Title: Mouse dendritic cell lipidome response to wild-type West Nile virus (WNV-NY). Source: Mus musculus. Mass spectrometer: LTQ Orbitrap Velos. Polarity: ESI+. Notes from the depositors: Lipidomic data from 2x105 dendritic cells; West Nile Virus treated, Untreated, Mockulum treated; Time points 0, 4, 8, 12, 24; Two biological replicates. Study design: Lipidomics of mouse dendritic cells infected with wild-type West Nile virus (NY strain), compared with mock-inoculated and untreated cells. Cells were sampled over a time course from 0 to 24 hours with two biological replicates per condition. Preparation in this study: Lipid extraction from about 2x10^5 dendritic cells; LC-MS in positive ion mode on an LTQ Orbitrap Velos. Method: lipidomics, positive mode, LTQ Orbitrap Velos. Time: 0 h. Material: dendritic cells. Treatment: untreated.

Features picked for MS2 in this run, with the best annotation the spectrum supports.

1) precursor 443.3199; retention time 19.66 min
121.102	11	C9H13+
149.134	10	C11H17+
161.134	17	C12H17+
163.150	20	C12H19+
177.165	22	C13H21+
187.150	13	C14H19+
189.165	51	C14H21+
203.181	11	C15H23+
209.155	10	C13H21O2+
235.171	19	C15H23O2+
327.235	19	C22H31O2+ loss of C6H12O2
397.313	100	C27H41O2+ loss of CH2O2
425.309	12	C28H41O3+ loss of H2O
443.319	14	precursor
ID: C28H43O4+; most likely C28H42O4 as [M+H]+. No structure assigned.

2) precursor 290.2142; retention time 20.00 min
97.102	6	C7H13+ loss of C11H15NO2
108.045	8	C6H6NO+ loss of C12H22O
122.061	6	C7H8NO+ loss of C11H20O
125.097	15	C8H13O+ loss of C10H15NO
136.077	9	C8H10NO+ loss of C10H18O
138.129	7	C9H16N+ loss of C9H12O2
150.129	10	C10H16N+ loss of C8H12O2
164.108	12	C10H14NO+ loss of C8H14O
166.124	6	C10H16NO+ loss of C8H12O
192.140	7	C12H18NO+ loss of C6H10O
234.223	8	C16H28N+ loss of C2O2
262.219	100	C17H28NO+ loss of CO
272.203	7	C18H26NO+ loss of H2O
290.214	78	precursor
ID: The ion is C18H28NO2+.

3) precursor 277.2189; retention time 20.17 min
93.071	5	C7H9+ loss of C11H20O2
95.050	21	C6H7O+ loss of C12H22O
95.086	5	C7H11+ loss of C11H18O2
109.102	8	C8H13+ loss of C10H16O2
119.087	5	C9H11+ loss of C9H18O2
121.102	4	C9H13+ loss of C9H16O2
133.102	5	C10H13+ loss of C8H16O2
151.113	37	C10H15O+ loss of C8H14O
161.134	5	C12H17+ loss of C6H12O2
165.129	20	C11H17O+ loss of C7H12O
221.155	18	C14H21O2+ loss of C4H8
259.208	6	C18H27O+ loss of H2O
260.211	6
277.218	100	precursor
ID: The ion is C18H29O2+.
